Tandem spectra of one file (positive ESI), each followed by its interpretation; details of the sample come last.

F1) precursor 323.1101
Peak: 323.1102 / 100 = C14H20NaO7+ (precursor); Peak: 181.0497 / 55 = C9H9O4+; Peak: 177.0524 / 32 = C8H10NaO3+; Peak: 261.0762 / 31; Peak: 219.0653 / 25 = C12H11O4+; Peak: 153.0547 / 22 = C8H9O3+; Peak: 221.0424 / 21 = C9H10NaO5+; Peak: 239.0528 / 17 = C9H12NaO6+ (C5H8O lost); Peak: 199.0603 / 13 = C9H11O5+; Peak: 263.0551 / 12
Which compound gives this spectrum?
Likely formula C14H20O7 ([M+Na]+, ion C14H20NaO7+). Confidence 0.94. It comes off at 221 s.

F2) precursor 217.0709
Peak: 181.0497 / 100 = C9H9O4+ (2 H2O lost); Peak: 153.0548 / 46 = C8H9O3+ (CH2O2 + H2O lost); Peak: 199.0603 / 23 = C9H11O5+ (H2O lost); Peak: 97.0649 / 15 = C6H9O+; Peak: 121.1013 / 12; Peak: 199.1484 / 11; Peak: 159.1170 / 10; Peak: 123.0442 / 8 = C7H7O2+ (C2H6O4 lost); Peak: 157.1013 / 7; Peak: 164.0777 / 7
What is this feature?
Likely formula C9H12O6 ([M+H]+, ion C9H13O6+). Confidence 0.94. It comes off at 222 s.

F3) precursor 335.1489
Peak: 335.1488 / 100 = C18H23O6+ (precursor); Peak: 95.0492 / 33 = C6H7O+; Peak: 189.0547 / 13 = C11H9O3+; Peak: 205.0496 / 13 = C11H9O4+; Peak: 223.0603 / 11 = C11H11O5+; Peak: 201.0911 / 11 = C13H13O2+; Peak: 317.1380 / 10 = C18H21O5+ (H2O lost); Peak: 205.0857 / 5 = C12H13O3+; Peak: 67.0544 / 4 = C5H7+; Peak: 223.0948 / 4
Identity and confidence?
Likely formula C18H22O6 ([M+H]+, ion C18H23O6+). Confidence 0.80. It comes off at 222 s.

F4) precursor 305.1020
Peak: 113.0598 / 100 = C6H9O2+; Peak: 241.0861 / 61 = C15H13O3+ (CH2O2 + H2O lost); Peak: 269.0809 / 42 = C16H13O4+ (2 H2O lost); Peak: 81.0700 / 31 = C6H9+; Peak: 287.0915 / 26 = C16H15O5+ (H2O lost); Peak: 109.0649 / 23 = C7H9O+; Peak: 219.0650 / 19 = C12H11O4+ (C4H6O2 lost); Peak: 274.9985 / 16; Peak: 219.0296 / 15 = C11H7O5+ (C5H10O lost); Peak: 258.0671 / 12
Best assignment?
Likely formula C16H16O6 ([M+H]+, ion C16H17O6+). Confidence 0.93. It comes off at 222 s.
Candidates for C16H16O6 [M+H]+, with the chance of each: Coryoctalactone E, CC(O)CC=CC1=CC(=O)c2c(O)cc(O)cc2CC(=O)O1 (7%); Curvulone A, CC1CCC(=O)CC2Oc3cc(O)cc(c3C2=O)CC(=O)O1 (4%); not listed (89%)

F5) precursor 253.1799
Peak: 235.1694 / 100 = C15H23O2+ (H2O lost); Peak: 146.0602 / 74; Peak: 121.1013 / 53 = C9H13+; Peak: 109.1013 / 47 = C8H13+; Peak: 107.0856 / 42 = C8H11+; Peak: 147.1170 / 40 = C11H15+; Peak: 253.1798 / 35 = C15H25O3+ (precursor); Peak: 81.0700 / 35 = C6H9+; Peak: 119.0856 / 33 = C9H11+; Peak: 133.1013 / 31 = C10H13+
Annotation?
Likely formula C15H24O3 ([M+H]+, ion C15H25O3+). Confidence 0.92. It comes off at 222 s.

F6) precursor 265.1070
Peak: 265.1062 / 100 = C14H17O5+ (precursor); Peak: 168.0782 / 76 = C9H12O3+•; Peak: 139.0391 / 46 = C7H7O3+; Peak: 219.0653 / 22 = C12H11O4+ (C2H6O lost); Peak: 191.0705 / 14 = C11H11O3+ (C3H6O2 lost); Peak: 203.0707 / 14 = C12H11O3+ (C2H6O2 lost); Peak: 183.0654 / 14 = C9H11O4+ (C5H6O lost); Peak: 247.1323 / 12; Peak: 175.0757 / 12 = C11H11O2+ (C3H6O3 lost); Peak: 247.0608 / 11
Annotation?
Ion formula C14H17O5+; adduct and structure open. Confidence 0.98. It comes off at 223 s.

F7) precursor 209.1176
Peak: 151.0390 / 100 = C8H7O3+ (C4H10 lost); Peak: 191.0704 / 87; Peak: 191.1066 / 86 = C12H15O2+ (H2O lost); Peak: 167.0703 / 69 = C9H11O3+ (C3H6 lost); Peak: 167.1066 / 67 = C10H15O2+ (C2H2O lost); Peak: 163.1117 / 66 = C11H15O+ (CH2O2 lost); Peak: 209.1162 / 55 = C12H17O3+ (precursor); Peak: 121.1012 / 53 = C9H13+ (C3H4O3 lost); Peak: 145.1012 / 43 = C11H13+ (CH2O2 + H2O lost); Peak: 149.0963 / 41 = C10H13O+ (C2H4O2 lost)
What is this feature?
Ion formula C12H17O3+; adduct and structure open. Confidence 0.99. It comes off at 224 s.

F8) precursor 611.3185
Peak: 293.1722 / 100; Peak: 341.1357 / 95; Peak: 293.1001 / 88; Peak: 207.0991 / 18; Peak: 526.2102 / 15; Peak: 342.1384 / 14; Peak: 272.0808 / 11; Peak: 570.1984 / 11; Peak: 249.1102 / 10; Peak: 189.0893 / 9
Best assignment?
Unknown. It comes off at 224 s.

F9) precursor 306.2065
Peak: 306.2064 / 100 = C18H28NO3+ (precursor); Peak: 288.1959 / 37 = C18H26NO2+ (H2O lost); Peak: 289.2010 / 4; Peak: 172.0973 / 3 = C8H14NO3+; Peak: 113.0597 / 3 = C6H9O2+; Peak: 260.2009 / 3 = C17H26NO+ (CH2O2 lost); Peak: 276.9957 / 2; Peak: 114.0631 / 2; Peak: 138.0187 / 1; Peak: 270.1848 / 1
What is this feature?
Ion formula C18H28NO3+; adduct and structure open. Confidence 1.00. It comes off at 224 s.

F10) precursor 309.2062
Peak: 125.0961 / 100 = C8H13O+; Peak: 159.0653 / 76 = C7H11O4+; Peak: 143.0340 / 54 = C6H7O4+; Peak: 286.0866 / 42; Peak: 99.0805 / 41 = C6H11O+; Peak: 147.1169 / 40 = C11H15+; Peak: 81.0699 / 32 = C6H9+; Peak: 290.2114 / 31; Peak: 309.2078 / 28 = C18H29O4+ (precursor); Peak: 291.1909 / 20
What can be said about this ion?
Ion formula C18H29O4+; adduct and structure open. Confidence 0.98. It comes off at 225 s.

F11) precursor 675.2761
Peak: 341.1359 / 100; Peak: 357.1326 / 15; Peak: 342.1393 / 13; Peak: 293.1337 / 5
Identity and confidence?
Unknown. It comes off at 225 s.

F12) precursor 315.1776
Peak: 163.0727 / 100 = C6H7N6+; Peak: 239.1252 / 20 = C9H15N6O2+ (C3H8O2 lost); Peak: 177.0884 / 16; Peak: 209.1147 / 9 = C8H13N6O+; Peak: 207.0990 / 6; Peak: 164.0771 / 3; Peak: 149.0598 / 3
Which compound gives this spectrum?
Ion formula C12H23N6O4+; adduct and structure open. This ion alone may not settle the call. Confidence 0.95. It comes off at 226 s.

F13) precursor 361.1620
Peak: 361.1623 / 100 = C18H26NaO6+ (precursor); Peak: 203.1045 / 23 = C11H16NaO2+; Peak: 163.0367 / 15 = C7H8NaO3+; Peak: 163.0729 / 10 = C8H12NaO2+; Peak: 343.1512 / 10 = C18H24NaO5+ (H2O lost); Peak: 223.0943 / 9 = C10H16NaO4+; Peak: 321.0605 / 9; Peak: 231.0652 / 7; Peak: 277.0710 / 4; Peak: 123.0442 / 4 = C7H7O2+
What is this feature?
Likely formula C18H26O6 ([M+Na]+, ion C18H26NaO6+). Confidence 0.92. It comes off at 226 s.

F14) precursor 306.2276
Peak: 235.1694 / 100 = C15H23O2+ (H9NO3 lost); Peak: 253.1800 / 37 = C15H25O3+ (2 H2O + NH3 lost); Peak: 271.1908 / 30 = C15H27O4+ (H2O + NH3 lost); Peak: 121.1013 / 19 = C9H13+; Peak: 189.1639 / 15 = C14H21+; Peak: 155.1067 / 11 = C9H15O2+; Peak: 127.1118 / 11 = C8H15O+; Peak: 236.1727 / 11; Peak: 147.1170 / 10 = C11H15+; Peak: 137.0962 / 9 = C9H13O+
What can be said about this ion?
Likely formula C15H28O5 ([M+NH4]+, ion C15H32NO5+). Confidence 0.98. It comes off at 228 s.

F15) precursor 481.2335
Peak: 481.2333 / 100 = C27H33N2O6+ (precursor); Peak: 135.0805 / 25 = C9H11O+; Peak: 123.0553 / 17 = C6H7N2O+; Peak: 209.1174 / 6 = C12H17O3+; Peak: 136.0633 / 3 = C7H8N2O+•; Peak: 179.0817 / 3 = C9H11N2O2+; Peak: 122.0545 / 3; Peak: 109.0285 / 2 = C6H5O2+; Peak: 191.1069 / 2 = C12H15O2+; Peak: 81.0336 / 2 = C5H5O+
Annotation?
Ion formula C27H33N2O6+; adduct and structure open. Class: Benzene and substituted derivatives. Confidence 0.94. It comes off at 228 s.

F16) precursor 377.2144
Peak: 207.0990 / 100 = C8H11N6O+; Peak: 177.0884 / 95 = C7H9N6+; Peak: 163.0727 / 43 = C6H7N6+; Peak: 283.1515 / 29 = C11H19N6O3+ (C3H10O3 lost); Peak: 269.1358 / 21; Peak: 239.1253 / 14; Peak: 208.1023 / 6; Peak: 253.1409 / 5; Peak: 178.0925 / 4
Identity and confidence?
C14H28N6O6, [M+H]+, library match (level 2). SMILES COCN(CO)c1nc(N(COC)COC)nc(N(COC)COC)n1 No standard was run, so an isomer is possible. It comes off at 229 s.

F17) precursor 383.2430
Peak: 329.2111 / 100 = C21H29O3+ (3 H2O lost); Peak: 343.1516 / 67; Peak: 347.2216 / 66 = C21H31O4+ (2 H2O lost); Peak: 189.1639 / 56 = C14H21+; Peak: 123.0441 / 44 = C7H7O2+; Peak: 342.1393 / 43; Peak: 311.2004 / 31 = C21H27O2+ (H8O4 lost); Peak: 121.1013 / 29 = C9H13+; Peak: 141.0547 / 28 = C7H9O3+; Peak: 365.2325 / 26 = C21H33O5+ (H2O lost)
What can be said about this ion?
Likely formula C21H34O6 ([M+H]+, ion C21H35O6+). Class: Prenol lipids. Confidence 0.99. It comes off at 230 s.

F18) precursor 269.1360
Peak: 177.0884 / 100 = C9H14NaO2+ (C3H8O3 lost); Peak: 163.0727 / 95 = C8H12NaO2+; Peak: 207.0990 / 22 = C10H16NaO3+ (C2H6O2 lost); Peak: 178.0925 / 4
What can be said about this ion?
Ion formula C12H22NaO5+; adduct and structure open. This ion alone may not settle the call. Confidence 0.93. It comes off at 230 s.

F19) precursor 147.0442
Peak: 147.0442 / 100 = C9H7O2+ (precursor); Peak: 119.0492 / 70 = C8H7O+ (CO lost); Peak: 91.0543 / 18 = C7H7+ (C2O2 lost); Peak: 123.9645 / 6; Peak: 120.0525 / 4; Peak: 119.0855 / 4; Peak: 105.0700 / 4; Peak: 118.0653 / 3
What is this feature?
Ion formula C9H7O2+; adduct and structure open. Confidence 1.00. It comes off at 231 s.

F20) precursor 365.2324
Peak: 329.2111 / 100 = C21H29O3+ (2 H2O lost); Peak: 189.1639 / 70 = C14H21+; Peak: 347.2216 / 60 = C21H31O4+ (H2O lost); Peak: 121.1013 / 40 = C9H13+; Peak: 123.0441 / 40 = C7H7O2+; Peak: 141.0547 / 32 = C7H9O3+; Peak: 311.2006 / 31 = C21H27O2+ (3 H2O lost); Peak: 109.1013 / 30 = C8H13+; Peak: 147.1169 / 25 = C11H15+; Peak: 119.0856 / 25 = C9H11+
Which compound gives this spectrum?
Ion formula C21H33O5+; adduct and structure open. Confidence 1.00. It comes off at 231 s.

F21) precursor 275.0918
Peak: 257.0808 / 100 = C15H13O4+ (H2O lost); Peak: 275.0914 / 44 = C15H15O5+ (precursor); Peak: 229.0860 / 21 = C14H13O3+ (CH2O2 lost); Peak: 239.0703 / 15 = C15H11O3+ (2 H2O lost); Peak: 201.0911 / 12 = C13H13O2+ (C2H2O3 lost); Peak: 211.0755 / 9 = C14H11O2+ (CH2O2 + H2O lost); Peak: 258.0843 / 8; Peak: 213.0910 / 6 = C14H13O2+ (CH2O3 lost); Peak: 198.0676 / 6; Peak: 231.1015 / 4 = C14H15O3+ (CO2 lost)
Annotation?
Ion formula C15H15O5+; adduct and structure open. Class: Benzopyrans. Confidence 1.00. It comes off at 233 s.

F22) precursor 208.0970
Peak: 108.0444 / 100 = C6H6NO+; Peak: 180.1020 / 68 = C10H14NO2+ (CO lost); Peak: 101.0598 / 63 = C5H9O2+; Peak: 208.0968 / 55 = C11H14NO3+ (precursor); Peak: 122.0601 / 33 = C7H8NO+ (C4H6O2 lost); Peak: 120.0809 / 33 = C8H10N+ (C3H4O3 lost); Peak: 55.0546 / 26 = C4H7+; Peak: 177.0884 / 25; Peak: 162.0913 / 23 = C10H12NO+ (CH2O2 lost); Peak: 150.0914 / 22 = C9H12NO+ (C2H2O2 lost)
What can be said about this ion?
Ion formula C11H14NO3+; adduct and structure open. Confidence 0.99. It comes off at 233 s.
Candidates, with the chance of each: 5-[2-formyl-5-(hydroxymethyl)pyrrol-1-yl]pentanoic acid, O=Cc1ccc(CO)n1CCCCC(=O)O as [M+H-H2O]+ (in silico) (6%); CC(C)C1C(=O)OCc2ccc(C=O)n21 as [M+H]+ (6%); CC(CC(=O)O)Cn1c(C=O)ccc1CO as [M+H-H2O]+ (in silico) (3%); not listed (85%)

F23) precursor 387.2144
Peak: 387.2141 / 100 = C21H32NaO5+ (precursor); Peak: 247.1670 / 45 = C14H24NaO2+; Peak: 248.1703 / 4
Best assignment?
Likely formula C21H32O5 ([M+Na]+, ion C21H32NaO5+). Confidence 0.98. It comes off at 233 s.
Candidates for C21H32O5 [M+Na]+, with the chance of each: Talarolutin B, CC1CC(=O)C2=C(O1)OC1(C)CCC3C(C)(C)C(O)CC(O)C3(C)C1C2 (22%); Tricycloalternarene 6a, CC(CCC(O)C(C)(C)O)C1=CCC2(C)OC3=C(CC12)C(=O)CCC3O (11%); Tricycloalternarene E, CC(CO)CCCC(C)C1=CCC2(C)OC3=C(CC12O)C(=O)C(O)CC3 (11%); Tricycloalternarene 6b, CC(CCC(O)C(C)(C)O)C1=CCC2(C)OC3=C(CC12)C(=O)C(O)CC3 (8%); not listed (48%)

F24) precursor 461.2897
Peak: 443.2792 / 100 = C27H39O5+ (H2O lost); Peak: 85.0648 / 72 = C5H9O+; Peak: 113.0597 / 67 = C6H9O2+; Peak: 461.2910 / 64 = C27H41O6+ (precursor); Peak: 425.2687 / 52 = C27H37O4+ (2 H2O lost); Peak: 313.2164 / 45 = C21H29O2+; Peak: 301.1798 / 40 = C19H25O3+; Peak: 295.2056 / 37 = C21H27O+; Peak: 385.2375 / 26 = C24H33O4+ (C3H8O2 lost); Peak: 407.2580 / 25 = C27H35O3+ (3 H2O lost)
What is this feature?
Ion formula C27H41O6+; adduct and structure open. Confidence 1.00. It comes off at 234 s.

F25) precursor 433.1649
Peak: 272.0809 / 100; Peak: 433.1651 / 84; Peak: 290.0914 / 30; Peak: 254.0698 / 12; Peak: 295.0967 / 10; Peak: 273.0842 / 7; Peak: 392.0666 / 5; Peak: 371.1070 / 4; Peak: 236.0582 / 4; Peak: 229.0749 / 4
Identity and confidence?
Unknown. It comes off at 236 s.

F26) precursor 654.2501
Peak: 457.1453 / 100; Peak: 458.1476 / 18; Peak: 278.0504 / 17 = C8H7F3N5O3+; Peak: 439.1345 / 8; Peak: 636.2395 / 7 = C28H33F3N7O7+ (H2O lost); Peak: 456.1504 / 5; Peak: 180.1021 / 3
What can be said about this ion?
Formula C28H34F3N7O8 ([M+H]+), rings plus double bonds: 14. No structure assigned. It comes off at 237 s.

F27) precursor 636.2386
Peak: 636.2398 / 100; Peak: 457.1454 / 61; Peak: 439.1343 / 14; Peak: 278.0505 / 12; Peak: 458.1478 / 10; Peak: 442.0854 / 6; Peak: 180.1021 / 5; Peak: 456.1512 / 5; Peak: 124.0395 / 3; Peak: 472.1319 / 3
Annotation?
Unknown. It comes off at 237 s.

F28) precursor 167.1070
Peak: 167.1068 / 100 = C10H15O2+ (precursor); Peak: 125.0598 / 96 = C7H9O2+ (C3H6 lost); Peak: 121.1013 / 88 = C9H13+ (CH2O2 lost); Peak: 79.0543 / 74 = C6H7+ (C4H8O2 lost); Peak: 93.0700 / 37 = C7H9+ (C3H6O2 lost); Peak: 149.0962 / 32 = C10H13O+ (H2O lost); Peak: 111.0442 / 32 = C6H7O2+ (C4H8 lost); Peak: 97.0649 / 26 = C6H9O+ (C4H6O lost); Peak: 81.0700 / 26 = C6H9+ (C4H6O2 lost); Peak: 123.0805 / 12 = C8H11O+ (C2H4O lost)
Identity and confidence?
Likely formula C10H14O2 ([M+H]+, ion C10H15O2+). Confidence 0.78. It comes off at 237 s.

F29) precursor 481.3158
Peak: 463.3058 / 100 = C27H43O6+ (H2O lost); Peak: 109.0286 / 96 = C6H5O2+; Peak: 445.2953 / 86 = C27H41O5+ (2 H2O lost); Peak: 273.1853 / 75 = C18H25O2+; Peak: 137.0236 / 42 = C7H5O3+; Peak: 155.0341 / 38 = C7H7O4+; Peak: 291.1956 / 38 = C18H27O3+; Peak: 285.1853 / 29; Peak: 81.0336 / 28 = C5H5O+; Peak: 315.2317 / 28 = C21H31O2+
Identity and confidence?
Ion formula C27H45O7+; adduct and structure open. Confidence 1.00. It comes off at 238 s.

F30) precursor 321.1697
Peak: 321.1685 / 100 = C18H25O5+ (precursor); Peak: 303.1590 / 47 = C18H23O4+ (H2O lost); Peak: 163.1118 / 46 = C11H15O+; Peak: 285.1488 / 42 = C18H21O3+ (2 H2O lost); Peak: 231.0653 / 36; Peak: 276.0739 / 34; Peak: 181.1226 / 28 = C11H17O2+; Peak: 267.1383 / 28 = C18H19O2+ (3 H2O lost); Peak: 123.0442 / 26 = C7H7O2+; Peak: 121.1013 / 19 = C9H13+
Best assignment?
Best formula C18H24O5 as [M+H]+; not identified further. It comes off at 238 s.

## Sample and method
Organism or sample type: Alternaria
Acquired on: Q Exactive
This injection: time: 3 weeks; extract: ethyl acetate; material: fungal culture extract; method: C18 reverse phase, positive ESI, Q Exactive
Data set: Chemical and Genetic Fungal Diversity
MassIVE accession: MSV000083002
